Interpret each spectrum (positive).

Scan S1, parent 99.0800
Peak: 55.0549 / 8 = C4H7+ loss of C2H4O,
Peak: 56.9654 / 24,
Peak: 57.0341 / 6 = C3H5O+ loss of C3H6,
Peak: 58.0293 / 4,
Peak: 58.0657 / 8,
Peak: 59.0497 / 6 = C3H7O+ loss of C3H4,
Peak: 69.0338 / 4 = C4H5O+ loss of C2H6,
Peak: 70.0129 / 6,
Peak: 71.0497 / 52 = C4H7O+ loss of C2H4,
Peak: 72.9375 / 8,
Peak: 78.9975 / 6,
Peak: 79.0184 / 7,
Peak: 79.0546 / 31,
Peak: 81.0702 / 100 = C6H9+ loss of H2O,
Peak: 82.0655 / 4,
Peak: 83.0858 / 21,
Peak: 87.0043 / 24,
Peak: 88.0046 / 8,
Peak: 90.9480 / 5,
Peak: 96.9049 / 3,
Peak: 97.0087 / 8,
Peak: 99.0807 / 45 = C6H11O+ precursor
Assignment: The ion is C6H11O+. (p = 0.92). Eluted at 33 s.

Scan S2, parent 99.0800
Peak: 53.0392 / 4,
Peak: 55.0548 / 14 = C4H7+ loss of C2H4O,
Peak: 56.9653 / 7,
Peak: 57.0341 / 4,
Peak: 58.0292 / 15,
Peak: 58.0656 / 15,
Peak: 71.0496 / 71 = C4H7O+ loss of C2H4,
Peak: 72.9376 / 3,
Peak: 78.9972 / 6,
Peak: 79.0546 / 38,
Peak: 81.0702 / 100 = C6H9+ loss of H2O,
Peak: 82.0736 / 4,
Peak: 83.0858 / 19,
Peak: 87.0043 / 4,
Peak: 88.0045 / 7,
Peak: 97.0091 / 4,
Peak: 99.0805 / 29 = C6H11O+ precursor
Assignment: The ion is C6H11O+. (p = 0.92). Eluted at 120 s.

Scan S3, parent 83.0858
Peak: 55.0550 / 100 = C4H7+ loss of C2H4,
Peak: 64.0737 / 11,
Peak: 72.9206 / 17,
Peak: 83.0862 / 19 = C6H11+ precursor
Assignment: The ion is C6H11+. (p = 0.99). Eluted at 251 s.
Possible structures for C6H12O [M+H-H2O]+ (probability): 1-hexen-3-ol, C=CC(O)CCC, p=0.08 | 3-Hexen-1-ol, CCC=CCCO, p=0.06 | Cyclohexanol, OC1CCCCC1, p=0.04 | 3-Methyl-1-penten-3-ol, C=CC(C)(O)CC, p=0.04 | something else, p=0.78

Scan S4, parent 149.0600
Peak: 59.0498 / 34,
Peak: 65.0391 / 15 = C5H5+ loss of C4H4O2,
Peak: 73.0653 / 76,
Peak: 87.0443 / 9,
Peak: 93.0337 / 14 = C6H5O+ loss of C3H4O,
Peak: 105.0336 / 7 = C7H5O+ loss of C2H4O,
Peak: 107.9506 / 4,
Peak: 111.0440 / 8 = C6H7O2+ loss of C3H2,
Peak: 121.0282 / 100 = C7H5O2+ loss of C2H4,
Peak: 122.0316 / 4,
Peak: 130.9663 / 10,
Peak: 131.0491 / 4 = C9H7O+ loss of H2O,
Peak: 149.0583 / 18 = C9H9O2+ precursor
Assignment: The ion is C9H9O2+. (p = 0.98). Eluted at 426 s.

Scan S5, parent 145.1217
Peak: 57.0706 / 31 = C4H9+ loss of C4H8O2,
Peak: 67.0547 / 19 = C5H7+ loss of C3H10O2,
Peak: 69.0706 / 17 = C5H9+ loss of C3H8O2,
Peak: 73.0652 / 59 = C4H9O+ loss of C4H8O,
Peak: 81.0703 / 81 = C6H9+ loss of C2H8O2,
Peak: 83.0857 / 19 = C6H11+ loss of C2H6O2,
Peak: 89.0599 / 79,
Peak: 99.0807 / 22 = C6H11O+ loss of C2H6O,
Peak: 104.0087 / 19,
Peak: 107.0707 / 49,
Peak: 109.1012 / 100 = C8H13+ loss of 2 H2O,
Peak: 111.0807 / 18 = C7H11O+ loss of CH6O,
Peak: 111.1171 / 16,
Peak: 113.9637 / 16,
Peak: 114.0913 / 68,
Peak: 117.0908 / 21 = C6H13O2+ loss of C2H4,
Peak: 122.0192 / 76,
Peak: 127.0751 / 23,
Peak: 127.1114 / 22 = C8H15O+ loss of H2O,
Peak: 135.1010 / 90,
Peak: 139.1114 / 20,
Peak: 141.9585 / 40
Assignment: The ion is C8H17O2+. (p = 1.00). Eluted at 446 s.

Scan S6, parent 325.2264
Peak: 84.0811 / 9 = C5H10N+,
Peak: 86.0967 / 100 = C5H12N+,
Peak: 91.0545 / 56 = C7H7+,
Peak: 149.0231 / 4,
Peak: 181.0488 / 4,
Peak: 233.1641 / 52 = C14H21N2O+ loss of C7H8,
Peak: 234.1678 / 6,
Peak: 325.2260 / 12 = C21H29N2O+ precursor
Assignment: The ion is C21H29N2O+. Likely class: Carboxylic acids and derivatives. (p = 1.00). Eluted at 458 s.

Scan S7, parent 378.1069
Peak: 232.0597 / 4,
Peak: 300.0768 / 7 = C18H10N3O2+ loss of C2H6O3,
Peak: 301.0836 / 12,
Peak: 360.0959 / 100 = C20H14N3O4+ loss of H2O,
Peak: 361.0993 / 14
Assignment: C20H16N3O5+; most likely C20H15N3O5 as [M+H]+. No structure assigned. (p = 0.94). Eluted at 517 s.

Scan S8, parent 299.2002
Peak: 61.9187 / 1,
Peak: 64.0704 / 1,
Peak: 66.0669 / 2,
Peak: 67.8944 / 1,
Peak: 95.0393 / 2,
Peak: 95.0858 / 2 = C7H11+,
Peak: 113.9345 / 2,
Peak: 113.9721 / 2,
Peak: 121.1010 / 2 = C9H13+ loss of C11H14O2,
Peak: 136.8565 / 2,
Peak: 145.1007 / 43 = C11H13+ loss of C9H14O2,
Peak: 171.1158 / 4 = C13H15+ loss of C7H12O2,
Peak: 211.1471 / 2 = C16H19+ loss of C4H8O2,
Peak: 284.1765 / 2,
Peak: 299.1997 / 100 = C20H27O2+ precursor
Assignment: The ion is C20H27O2+. (p = 1.00). Eluted at 542 s.
Possible structures (probability): CC(C)(O)c1ccc2c(c1)CCC1C(C)(C(=O)O)CCCC21C as [M+H-H2O]+, p=0.30 | CC(C)c1ccc2c(c1)C(O)CC1C(C)(C(=O)O)CCCC21C as [M+H-H2O]+, p=0.07 | C=CCc1ccc2c(c1)CCC1C(C)(C(=O)O)CCCC21C as [M+H]+, p=0.05 | C=C(C)c1ccc2c(c1)CCC1C(C)(C(=O)O)CCCC21C as [M+H]+, p=0.04 | something else, p=0.54

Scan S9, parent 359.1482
Peak: 75.0264 / 13,
Peak: 113.9346 / 10,
Peak: 148.8129 / 9,
Peak: 149.0596 / 100 = C9H9O2+,
Peak: 149.9474 / 8,
Peak: 163.0749 / 13 = C10H11O2+ loss of C10H12O4,
Peak: 181.1206 / 10,
Peak: 353.0092 / 10
Assignment: The ion is C20H23O6+. (p = 0.92). Eluted at 560 s.
Possible structures for C20H22O6 [M+H]+ (probability): Triethylene glycol dibenzoate, O=C(OCCOCCOCCOC(=O)c1ccccc1)c1ccccc1, p=0.20 | something else, p=0.80

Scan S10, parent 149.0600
Peak: 59.0498 / 34,
Peak: 65.0391 / 14 = C5H5+ loss of C4H4O2,
Peak: 73.0653 / 76,
Peak: 87.0442 / 7,
Peak: 93.0337 / 9 = C6H5O+ loss of C3H4O,
Peak: 105.0336 / 57 = C7H5O+ loss of C2H4O,
Peak: 111.0437 / 4 = C6H7O2+ loss of C3H2,
Peak: 121.0283 / 80 = C7H5O2+ loss of C2H4,
Peak: 149.0593 / 100 = C9H9O2+ precursor
Assignment: The ion is C9H9O2+. (p = 0.98). Eluted at 564 s.
Possible structures (probability): 2-Hydroxyethyl benzoate, O=C(OCCO)c1ccccc1 as [M+H-H2O]+, p=0.22 | Vinyl benzoate, C=COC(=O)c1ccccc1 as [M+H]+, p=0.05 | Cinnamic acid, O=C(O)C=Cc1ccccc1 as [M+H]+, p=0.04 | something else, p=0.69

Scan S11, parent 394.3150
Peak: 56.8939 / 3,
Peak: 57.0341 / 4,
Peak: 61.0292 / 7 = C2H5O2+,
Peak: 68.8958 / 3,
Peak: 69.0341 / 14 = C4H5O+,
Peak: 77.0543 / 4,
Peak: 79.9368 / 3,
Peak: 85.0288 / 100 = C4H5O2+,
Peak: 97.0288 / 29 = C5H5O2+,
Peak: 109.0287 / 15 = C6H5O2+,
Peak: 125.8367 / 5,
Peak: 127.0389 / 27 = C6H7O3+,
Peak: 209.1742 / 4,
Peak: 247.7822 / 5,
Peak: 369.1149 / 4,
Peak: 376.2578 / 35,
Peak: 377.2604 / 15
Assignment: C20H44NO6+; most likely C20H40O6 as [M+NH4]+. No structure assigned. (p = 0.96). Eluted at 568 s.
Possible structures for C20H40O6 [M+NH4]+ (probability): 2-(hydroxymethyl)-6-tetradecoxyoxane-3,4,5-triol, CCCCCCCCCCCCCCOC1OC(CO)C(O)C(O)C1O, p=0.44 | 6-(hydroxymethyl)-3-tetradecoxyoxane-2,4,5-triol, CCCCCCCCCCCCCCOC1C(O)OC(CO)C(O)C1O, p=0.09 | 2-[(1R)-1,2-dihydroxyethyl]-5-tetradecoxyoxolane-3,4-diol, CCCCCCCCCCCCCCOC1OC(C(O)CO)C(O)C1O, p=0.06 | 6-(hydroxymethyl)-4-tetradecoxyoxane-2,3,5-triol, CCCCCCCCCCCCCCOC1C(O)C(O)OC(CO)C1O, p=0.06 | 2-(hydroxymethyl)-2-tetradecoxyoxane-3,4,5-triol, CCCCCCCCCCCCCCOC1(CO)OCC(O)C(O)C1O, p=0.05 | something else, p=0.30

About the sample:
The study covers: Bacteria, Fungi
Instrument: Q Exactive Plus
Preparation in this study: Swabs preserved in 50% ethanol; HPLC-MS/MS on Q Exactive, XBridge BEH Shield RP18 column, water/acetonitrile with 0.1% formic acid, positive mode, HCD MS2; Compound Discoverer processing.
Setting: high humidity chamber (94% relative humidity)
Material: building material coupon swab
Study: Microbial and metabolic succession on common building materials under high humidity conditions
